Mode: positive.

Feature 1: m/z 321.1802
strong, above 30% of base peak: [108.0794 [C7H10N+]	126.0895 [C7H12NO+]	136.0746 [C8H10NO+]	148.0748 [C9H10NO+]	150.0900 [C9H12NO+]	168.1006 [C9H14NO2+]	178.0852 [C10H12NO2+]]
medium, 10-30%: [83.0847 [C6H11+]	134.0583 [C8H8NO+]	137.0774	166.0862	194.0792 [C10H12NO3+]	196.0950 [C10H14NO3+]]
weak, below 10%: [275.1741 [C16H23N2O2+ loss of CH2O2]]
Interpretation: Ion formula probably C17H25N2O4+. This ion alone may not settle the call. (p = 0.64). Eluted at 3.9 min.

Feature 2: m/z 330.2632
strong, above 30% of base peak: [166.1217 [C10H16NO+]	184.1315 [C10H18NO2+]]
medium, 10-30%: [182.1533 [C11H20NO+]	202.1435]
weak, below 10%: [93.0698 [C7H9+]	121.0989	125.0972	138.1269 [C9H16N+]	144.1384	149.0998	154.1215 [C9H16NO+]	167.1057 [C10H15O2+]	185.1342	200.1643]
Interpretation: Ion formula C18H36NO4+; adduct and structure open. (p = 0.98). Eluted at 4.4 min.

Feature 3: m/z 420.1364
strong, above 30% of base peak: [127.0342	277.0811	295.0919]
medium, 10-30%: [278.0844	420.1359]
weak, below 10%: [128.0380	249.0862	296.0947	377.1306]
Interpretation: Level 3: C20H19F2N3O5 | [M+H]+ | Dolutegravir or isomer | CC1CCOC2Cn3cc(C(=O)NCc4ccc(F)cc4F)c(=O)c(O)c3C(=O)N12. Compound class: Organoheterocyclic compounds > Pyridines and derivatives. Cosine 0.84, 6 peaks. Eluted at 4.6 min.

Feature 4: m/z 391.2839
strong, above 30% of base peak: [135.1151 [C10H15+]	145.0989	147.1154 [C11H15+]	159.1152 [C12H15+]	161.1305 [C12H17+]	187.1468 [C14H19+]	199.1461 [C15H19+]	201.1633	213.1629 [C16H21+]	215.1781 [C16H23+]	309.2570	327.2673 [C23H35O+ loss of CH2O2 + H2O]	337.2527	355.2609 [C24H35O2+ loss of 2 H2O]]
Interpretation: [M+H]+ of 12-Ketolithocholic acid (C24H38O4); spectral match. CC(CCC(=O)O)C1CCC2C3CCC4CC(O)CCC4(C)C3CC(=O)C12C. Compound class: Lipids and lipid-like molecules / Steroids and steroid derivatives. Eluted at 5.4 min.

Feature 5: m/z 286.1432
strong, above 30% of base peak: [201.0534 [C12H9O3+ from *C(=O)C=CC=Cc1ccc2c(c1)OCO2]]
medium, 10-30%: [115.0534 [C9H7+]	135.0424 [C8H7O2+]	143.0478 [C10H7O+]	171.0436 [C11H7O2+]	173.0582 [C11H9O2+ from *C=CC=Cc1ccc2c(c1)OCO2]	202.0555	286.1432 [C17H20NO3+ precursor]]
weak, below 10%: [112.0748	116.0575	136.0450	151.0993	159.0438	172.0441]
Interpretation: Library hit: Piperine; C17H19NO3; [M+H]+; O=C(C=CC=Cc1ccc2c(c1)OCO2)N1CCCCC1. Stereochemistry is not determined. (Alkaloids and derivatives). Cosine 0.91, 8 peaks. Eluted at 5.4 min.

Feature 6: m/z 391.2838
strong, above 30% of base peak: [145.1002 [C11H13+]	309.2572	355.2621 [C24H35O2+ loss of 2 H2O]]
medium, 10-30%: [147.1155 [C11H15+]	149.1318 [C11H17+]	159.1153 [C12H15+]	199.1472 [C15H19+]	201.1633 [C15H21+]	213.1633	215.1790	227.1780 [C17H23+]	310.2605	337.2522	356.2659]
Interpretation: [M+H]+ of 12-Ketolithocholic acid (C24H38O4); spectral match. C12CCC3CC(O)CCC3(C)C1CC(=O)C1(C)C(C(C)CCC(=O)O)CCC21. Class: Steroids and steroid derivatives. Eluted at 5.6 min.

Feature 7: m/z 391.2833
strong, above 30% of base peak: [145.0996 [C11H13+]	199.1470 [C15H19+]	309.2563 [C23H33+ loss of CH6O4]	310.2604	355.2606 [C24H35O2+ loss of 2 H2O]]
medium, 10-30%: [147.1163 [C11H15+]	149.1308 [C11H17+]	159.1158 [C12H15+]	161.1317 [C12H17+]	201.1620 [C15H21+]	213.1609 [C16H21+]	215.1774 [C16H23+]	227.1781 [C17H23+]	337.2528]
Interpretation: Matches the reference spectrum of 12-Ketolithocholic acid. Formula C24H38O4, ion [M+H]+, structure C1CC2C(CC(=O)C3(C)C(C(C)CCC(=O)O)CCC23)C2(C)CCC(O)CC12. A positional isomer or stereoisomer could give the same spectrum. Class: Steroids and steroid derivatives. Eluted at 5.6 min.

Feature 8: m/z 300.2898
strong, above 30% of base peak: [88.0753 [C4H10NO+]	106.0844 [C4H12NO2+]	109.0984	258.2780 [C16H36NO+ loss of C2H2O]	268.2617 [C17H34NO+ loss of CH4O]	280.2550	282.2765 [C18H36NO+ loss of H2O]	284.2943]
medium, 10-30%: [135.0434	175.1212	250.2491]
Interpretation: Ion formula C18H38NO2+; adduct and structure open. (p = 0.97). Eluted at 5.7 min.
Possible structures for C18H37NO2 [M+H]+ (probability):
  0.14 3-dehydro-sphinganine, CCCCCCCCCCCCCCCC(=O)C(N)CO
  0.86 not listed

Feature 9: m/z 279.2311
strong, above 30% of base peak: [67.0534 [C5H7+]	81.0690 [C6H9+]	95.0840 [C7H11+]	109.0994 [C8H13+]]
medium, 10-30%: [79.0533 [C6H7+]	93.0691 [C7H9+]	107.0854 [C8H11+]	123.1155 [C9H15+]	131.0846 [C10H11+]]
weak, below 10%: [96.0875	119.0847 [C9H11+]	135.1163 [C10H15+]	159.1172	173.1306]
Interpretation: Ion formula C18H31O2+; adduct and structure open. Class: Fatty Acyls. (p = 1.00). Eluted at 6.4 min.

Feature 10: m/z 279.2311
strong, above 30% of base peak: [79.0534 [C6H7+]	81.0693 [C6H9+]	93.0691 [C7H9+]	95.0842 [C7H11+]	107.0837 [C8H11+]	109.1001 [C8H13+]]
medium, 10-30%: [67.0530 [C5H7+]	91.0529 [C7H7+]	105.0682 [C8H9+]	121.0999 [C9H13+]	135.1147 [C10H15+]	145.1009 [C11H13+]	147.1169	149.1311 [C11H17+]]
Interpretation: Ion formula probably C18H31O2+. (p = 0.79). Eluted at 6.5 min.

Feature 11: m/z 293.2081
strong, above 30% of base peak: [81.0695 [C6H9+]	93.0681 [C7H9+]	95.0841 [C7H11+]	105.0677	107.0848 [C8H11+]	109.1007 [C8H13+]	121.1002 [C9H13+]	131.0839 [C10H11+]	133.1031	135.1154 [C10H15+]]
medium, 10-30%: [91.0533 [C7H7+]	119.0849 [C9H11+]	145.1023	159.1159 [C12H15+]]
Interpretation: Ion formula C18H29O3+; adduct and structure open. Class: Fatty Acyls. (p = 1.00). Eluted at 6.5 min.

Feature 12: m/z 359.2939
strong, above 30% of base peak: [107.0839 [C8H11+]	109.0996 [C8H13+]	121.1002 [C9H13+]	135.1158 [C10H15+]	149.1310 [C11H17+]	163.1470 [C12H19+]]
medium, 10-30%: [81.0686 [C6H9+]	95.0852 [C7H11+]	123.1154 [C9H15+]	133.1000 [C10H13+]	147.1158 [C11H15+]	161.1309 [C12H17+]	203.1782 [C15H23+]	359.2926 [C24H39O2+ precursor]]
Interpretation: Ion formula C24H39O2+; adduct and structure open. Class: Steroids and steroid derivatives. (p = 1.00). Eluted at 6.8 min.

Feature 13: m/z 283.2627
strong, above 30% of base peak: [69.0690 [C5H9+]	81.0687 [C6H9+]	83.0843 [C6H11+]	93.0687 [C7H9+]	95.0844 [C7H11+]	97.0639 [C6H9O+]	97.1000 [C7H13+]	107.0845 [C8H11+]	109.1001 [C8H13+]	111.0793 [C7H11O+]	121.0999 [C9H13+]	135.1152 [C10H15+]	149.1317 [C11H17+]	163.1468]
Interpretation: Ion formula C18H35O2+; adduct and structure open. Class: Fatty Acyls. (p = 1.00). Eluted at 7.0 min.

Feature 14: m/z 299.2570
strong, above 30% of base peak: [81.0686 [C6H9+]	95.0848 [C7H11+]	109.0996 [C8H13+]	123.1164 [C9H15+]	141.1263 [C9H17O+]]
medium, 10-30%: [71.0846	97.1004 [C7H13+]	107.0844 [C8H11+]	119.0842 [C9H11+]	121.0991	133.0991 [C10H13+]	161.1324	245.2242 [C18H29+ loss of 3 H2O]	253.2501]
Interpretation: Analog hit: 8-hydroxy-8-(3-octyloxiran-2-yl)octanoic acid | CCCCCCCCC1OC1C(O)CCCCCCC(=O)O | [M+H]+ | delta -15.9949 | -O. That gives C18H34O3 ([M+H]+). The link is tentative. Eluted at 7.1 min.

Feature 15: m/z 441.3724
strong, above 30% of base peak: [95.0846 [C7H11+]	107.0836	109.1003 [C8H13+]	121.0999 [C9H13+]	133.0994 [C10H13+]	135.1155 [C10H15+]	149.1313 [C11H17+]	159.1152 [C12H15+]	161.1305 [C12H17+]	163.1468 [C12H19+]	189.1637	203.1777 [C15H23+]	215.1784 [C16H23+]	229.1943 [C17H25+]]
Interpretation: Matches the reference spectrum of Soyaspongenol C. Formula C30H48O2, ion [M+H]+, structure C12(C)CCC(O)C(C)(CO)C1CCC1(C)C2CC=C2C3CC(C)(C)C=CC3(C)CCC21C. (Prenol lipids). Eluted at 7.2 min.

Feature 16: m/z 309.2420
strong, above 30% of base peak: [93.0687 [C7H9+]	95.0841 [C7H11+]	107.0844 [C8H11+]	109.1000 [C8H13+]	119.0852 [C9H11+]	135.1167	151.1109 [C10H15O+]	161.1317 [C12H17+]	163.1110 [C11H15O+]	179.1414 [C12H19O+]	277.2158]
medium, 10-30%: [81.0692 [C6H9+]	91.0535 [C7H7+]	133.1009 [C10H13+]]
Interpretation: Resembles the [M+H]+ spectrum of FA 18:3;O (m/z 295.2268); the precursor differs by +CH2. Ion C19H33O3+, neutral C19H32O3. Treat the relationship as a lead only. Eluted at 7.5 min.

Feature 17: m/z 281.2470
strong, above 30% of base peak: [81.0689 [C6H9+]	83.0845 [C6H11+]	93.0689 [C7H9+]	95.0846 [C7H11+]	97.1003 [C7H13+]	105.0687 [C8H9+]	107.0842 [C8H11+]	109.1001 [C8H13+]	119.0845 [C9H11+]	121.1000 [C9H13+]	133.1001 [C10H13+]	147.1158 [C11H15+]	161.1312	175.1470]
Interpretation: Ion formula C18H33O2+; adduct and structure open. Class: Fatty Acyls. (p = 1.00). Eluted at 7.8 min.

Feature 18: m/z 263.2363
strong, above 30% of base peak: [81.0690 [C6H9+]	95.0848 [C7H11+]	107.0843 [C8H11+]	109.0995 [C8H13+]	133.1001 [C10H13+]	135.1171	245.2258 [C18H29+ loss of H2O]]
medium, 10-30%: [67.0531 [C5H7+]	91.0538 [C7H7+]	93.0684 [C7H9+]	105.0682 [C8H9+]	119.0848 [C9H11+]	121.1010 [C9H13+]	147.1143]
Interpretation: Ion formula C18H31O+; adduct and structure open. Class: Fatty Acyls. May be an in-source fragment. (p = 1.00). Eluted at 7.9 min.

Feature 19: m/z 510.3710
strong, above 30% of base peak: [142.0252 [C2H9NO4P+]	147.1158 [C11H15+]	161.1314 [C12H17+]	369.3512	370.3544]
medium, 10-30%: [95.0846 [C7H11+]	109.1001 [C8H13+]	135.1158 [C10H15+]	149.1316 [C11H17+]	152.0557	175.1470 [C13H19+]	215.1783 [C16H23+]	243.2096 [C18H27+]]
weak, below 10%: [189.1626 [C14H21+]]
Interpretation: Level 2: C29H52NO4P | [M+H]+ | CC(C)CCCC(C)C1CCC2C3CC=C4CC(OP(=O)(O)OCCN)CCC4(C)C3CCC12C Stereochemistry is not determined. Eluted at 7.9 min.

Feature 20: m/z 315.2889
strong, above 30% of base peak: [83.0845 [C6H11+]	93.0684 [C7H9+]	95.0844 [C7H11+]	97.0633 [C6H9O+]	97.0997 [C7H13+]	107.0837 [C8H11+]	109.1003 [C8H13+]	121.0996 [C9H13+]	135.1154 [C10H15+]	149.1305 [C11H17+]	247.2411 [C18H31+ loss of CH8O3]]
medium, 10-30%: [81.0679	111.0792 [C7H11O+]	163.1464 [C12H19+]]
Interpretation: C19H39O3+; most likely C19H38O3 as [M+H]+. No structure assigned. Class: Fatty Acyls. (p = 0.99). Eluted at 7.9 min.

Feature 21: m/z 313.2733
strong, above 30% of base peak: [71.0857 [C5H11+]	81.0692 [C6H9+]	95.0854 [C7H11+]	123.1145	141.1258 [C9H17O+]	245.2251]
medium, 10-30%: [79.0533 [C6H7+]	97.1006 [C7H13+]	107.0853 [C8H11+]	109.0990	121.1003 [C9H13+]	133.1007 [C10H13+]	142.1295	147.1158 [C11H15+]]
Interpretation: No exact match. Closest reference: FA 18:1;O2 ([M+H-H2O]+ 297.2424), shifted by +16.0313 (+CH4). That gives C19H37O3+. The link is tentative. Eluted at 8.1 min.

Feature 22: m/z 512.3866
strong, above 30% of base peak: [142.0246 [C2H9NO4P+]]
medium, 10-30%: [147.1157 [C11H15+]	161.1317 [C12H17+]	369.3508	370.3545	510.4366]
weak, below 10%: [95.0844 [C7H11+]	109.1004 [C8H13+]	121.0989	135.1161 [C10H15+]	149.1321 [C11H17+]	175.1478	203.1773 [C15H23+]	492.4166]
Interpretation: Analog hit: a known compound | CC(C)CCCC(C)C1CCC2C3CC=C4CC(OP(=O)(O)OCCN)CCC4(C)C3CCC12C | [M+H]+ | delta +2.0157 | +H2. Ion C29H55NO4P+, neutral C29H54NO4P. Probably two more hydrogens (a reduced form); the site is not known. Treat the relationship as a lead only. Eluted at 8.2 min.

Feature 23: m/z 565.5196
strong, above 30% of base peak: [135.1159 [C10H15+]	247.2411 [C18H31+]	265.2518 [C18H33O+]]
medium, 10-30%: [95.0841 [C7H11+]	97.1000 [C7H13+]	109.1004 [C8H13+]	121.0998 [C9H13+]	139.1107 [C9H15O+]	149.1317 [C11H17+]	153.1262 [C10H17O+]	163.1468 [C12H19+]	177.1622 [C13H21+]	266.2545	529.4977]
Interpretation: Ion formula C36H69O4+; adduct and structure open. Class: Fatty Acyls. (p = 1.00). Eluted at 8.3 min.

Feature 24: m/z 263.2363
strong, above 30% of base peak: [81.0691 [C6H9+]	91.0533 [C7H7+]	93.0683 [C7H9+]	95.0843 [C7H11+]	105.0694 [C8H9+]	107.0849 [C8H11+]	109.0993 [C8H13+]	119.0848 [C9H11+]	121.1011	133.0992 [C10H13+]	147.1158 [C11H15+]	245.2250 [C18H29+ loss of H2O]	263.2354 [C18H31O+ precursor]]
medium, 10-30%: [79.0526 [C6H7+]]
Interpretation: Ion formula C18H31O+; adduct and structure open. Class: Fatty Acyls. (p = 1.00). Eluted at 8.8 min.

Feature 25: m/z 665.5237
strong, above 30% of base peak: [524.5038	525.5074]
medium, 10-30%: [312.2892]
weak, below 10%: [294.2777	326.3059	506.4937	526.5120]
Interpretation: C35H74N2O7P+; most likely C35H73N2O7P as [M+H]+. No structure assigned. Class: Organic phosphoric acids and derivatives. (p = 0.99). Eluted at 8.9 min.

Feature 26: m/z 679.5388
strong, above 30% of base peak: [538.5198	539.5223]
medium, 10-30%: [312.2888 [C19H38NO2+]]
weak, below 10%: [294.2787	305.2472	313.2916	357.2789	358.2811	520.5100	540.5250]
Interpretation: C36H76N2O7P+; most likely C36H75N2O7P as [M+H]+. No structure assigned. Class: Organic phosphoric acids and derivatives. (p = 0.97). Eluted at 9.1 min.

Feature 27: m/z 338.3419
strong, above 30% of base peak: [284.2938 [C18H38NO+ loss of C4H6]]
medium, 10-30%: [285.2964]
weak, below 10%: [83.0855 [C6H11+]	97.1011 [C7H13+]	100.0760	102.0916	107.0829	114.0893	135.1149	144.0800	214.2183	321.3181	336.3203	338.3423 [C22H44NO+ precursor]]
Interpretation: Ion formula C22H44NO+; adduct and structure open. (p = 0.99). Eluted at 9.1 min.

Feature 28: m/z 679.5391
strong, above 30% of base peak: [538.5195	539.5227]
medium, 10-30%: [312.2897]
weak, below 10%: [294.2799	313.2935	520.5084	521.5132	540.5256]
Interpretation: C36H76N2O7P+; most likely C36H75N2O7P as [M+H]+. No structure assigned. Class: Organic phosphoric acids and derivatives. (p = 0.98). Eluted at 9.2 min.

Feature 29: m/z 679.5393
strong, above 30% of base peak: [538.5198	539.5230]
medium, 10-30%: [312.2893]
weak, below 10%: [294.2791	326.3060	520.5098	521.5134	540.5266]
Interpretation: C36H76N2O7P+; most likely C36H75N2O7P as [M+H]+. No structure assigned. Class: Organic phosphoric acids and derivatives. (p = 0.98). Eluted at 9.3 min.

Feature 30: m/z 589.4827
strong, above 30% of base peak: [109.0998 [C8H13+]	155.1059 [C9H15O2+]	277.2150 [C18H29O2+]]
medium, 10-30%: [81.0689 [C6H9+]	95.0841 [C7H11+]	121.0999 [C9H13+]	125.0949 [C8H13O+]	133.1000 [C10H13+]	135.1156 [C10H15+]	147.1153 [C11H15+]	165.1263 [C11H17O+]	263.2353 [C18H31O+]	309.2421	587.4263]
Interpretation: Best formula C37H64O5 as [M+H]+; not identified further. Eluted at 9.4 min.

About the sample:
Species: Homo sapiens
MS platform: maXis
Study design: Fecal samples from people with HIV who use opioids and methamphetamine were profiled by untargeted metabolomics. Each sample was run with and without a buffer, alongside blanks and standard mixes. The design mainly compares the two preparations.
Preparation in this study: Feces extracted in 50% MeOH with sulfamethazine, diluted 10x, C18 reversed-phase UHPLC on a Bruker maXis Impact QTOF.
Material: feces
Extract: 50% methanol
Treatment: no buffer
Method: C18 RP-UHPLC, Bruker maXis Impact
Clinical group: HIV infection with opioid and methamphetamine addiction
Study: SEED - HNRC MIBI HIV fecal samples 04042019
